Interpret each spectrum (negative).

Spectrum(Title="F1", Pepmass=433.2441, CollisionEnergy=27.5, Charge="1-", ms2={433.245: (100.0, "C21H37O9- precursor"), 71.014: (55.8, "C3H3O2-"), 59.014: (47.8, "C2H3O2-"), 101.024: (36.1, "C4H5O3-"), 85.030: (24.2, "C4H5O2-"), 113.024: (21.6, "C5H5O3-"), 161.046: (18.4, "C6H9O5-"), 287.041: 18.4, 89.024: (16.4, "C3H5O3-"), 73.029: (16.3, "C3H5O2-"), 119.050: 12.7, 271.061: 11.4, 83.014: (9.4, "C4H3O2-"), 99.009: (8.5, "C4H3O3-"), 271.191: (7.9, "C15H27O4-"), 151.004: 7.6, 163.040: 6.9, 119.035: (6.0, "C4H7O4-"), 127.004: 5.7, 95.014: (4.7, "C5H3O2-"), 99.045: (4.3, "C5H7O2-"), 159.030: (4.0, "C6H7O5-")})
-> Level 3: related to the [M-H]- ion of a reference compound, CC(O)C=CC1C(C)C(OC2OC(CO)C(O)C(O)C2O)C(O)CC1(C)C, with +C2H4O (+44.0262 Da). 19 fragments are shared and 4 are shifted. Likely C21H38O9, observed as [M-H]-. The scaffold is a hypothesis.

Spectrum(Title="F2", Pepmass=433.1352, CollisionEnergy=27.5, Charge="1-", ms2={211.061: (100.0, "C10H11O5-"), 181.051: (48.5, "C9H9O4-"), 163.040: (35.3, "C9H7O3-"), 59.014: (27.1, "C2H3O2-"), 153.056: (24.7, "C8H9O3-"), 148.017: 23.9, 61.988: 12.2, 212.065: 6.2, 166.027: 3.4, 120.022: 3.0, 71.014: 2.2, 109.029: 2.2, 182.054: 2.2, 96.960: 2.1, 101.024: 2.0})
-> Ion formula C18H25O12-; adduct and structure open. (p = 0.99).

Spectrum(Title="F3", Pepmass=435.0933, CollisionEnergy=27.5, Charge="1-", ms2={147.045: (100.0, "C9H7O2-"), 59.014: (61.5, "C2H3O2-"), 165.019: (48.0, "C8H5O4-"), 71.014: (45.2, "C3H3O2-"), 85.030: (41.8, "C4H5O2-"), 87.009: (29.6, "C3H3O3-"), 211.025: (28.3, "C9H7O6-"), 101.024: (25.8, "C4H5O3-"), 183.030: (22.4, "C8H7O5-"), 125.024: (21.3, "C6H5O3-"), 113.025: (20.6, "C5H5O3-"), 111.009: (20.5, "C5H3O3-"), 137.024: (18.9, "C7H5O3-"), 99.009: (18.4, "C4H3O3-"), 73.030: (16.4, "C3H5O2-"), 139.004: 16.0, 83.014: (15.5, "C4H3O2-"), 435.092: (15.5, "C20H19O11- precursor"), 89.024: (14.2, "C3H5O3-"), 109.030: (13.3, "C6H5O2-"), 72.993: (11.5, "C2HO3-"), 302.032: 10.8})
-> Ion C20H19O11-, likely [M-H]- of C20H20O11; structure open. (p = 0.94).

Spectrum(Title="F4", Pepmass=435.0931, CollisionEnergy=27.5, Charge="1-", ms2={147.045: (100.0, "C9H7O2-"), 87.009: (41.7, "C3H3O3-"), 111.009: (36.6, "C5H3O3-"), 71.014: (26.9, "C3H3O2-"), 157.014: (18.8, "C6H5O5-"), 117.019: (16.6, "C4H5O4-"), 139.004: 13.1, 83.014: (13.0, "C4H3O2-"), 99.009: (10.9, "C4H3O3-"), 129.019: (10.3, "C5H5O4-"), 59.014: (10.0, "C2H3O2-"), 72.993: (8.9, "C2HO3-"), 85.030: (8.6, "C4H5O2-"), 305.067: (8.2, "C15H13O7-"), 113.025: (7.9, "C5H5O3-"), 115.004: (7.1, "C4H3O4-"), 127.004: (6.6, "C5H3O4-"), 165.019: (6.5, "C8H5O4-"), 148.049: 5.4, 161.061: (5.2, "C10H9O2-"), 73.029: (5.0, "C3H5O2-"), 103.055: (4.9, "C8H7-")})
-> Ion C20H19O11-, likely [M-H]- of C20H20O11; structure open. (p = 0.95).

Spectrum(Title="F5", Pepmass=433.1714, CollisionEnergy=27.5, Charge="1-", ms2={159.045: (100.0, "C10H7O2-"), 59.014: (96.6, "C2H3O2-"), 71.014: (52.2, "C3H3O2-"), 101.024: (38.6, "C4H5O3-"), 177.056: (36.0, "C10H9O3-"), 89.024: (30.9, "C3H5O3-"), 73.029: (25.6, "C3H5O2-"), 211.097: (24.9, "C11H15O4-"), 161.046: (20.1, "C6H9O5-"), 113.024: (15.8, "C5H5O3-"), 85.030: (15.7, "C4H5O2-"), 61.988: 15.1, 119.035: (10.7, "C4H7O4-"), 373.151: (9.6, "C17H25O9- loss of C2H4O2"), 167.108: (8.1, "C10H15O2-"), 135.045: (7.9, "C8H7O2-"), 158.037: 7.7, 83.014: (7.6, "C4H3O2-"), 433.168: 7.2, 57.034: (7.1, "C3H5O-"), 87.009: (6.7, "C3H3O3-"), 121.030: (6.6, "C7H5O2-")})
-> Best ion formula, uncertain: C19H29O11-. (p = 0.87).

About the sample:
Organism listed for the study: Euonymus alatus
Mass spectrometer: Q Exactive
Study: Reference metabolome of Euonymus alatus, several tissues, redundant spectra removed
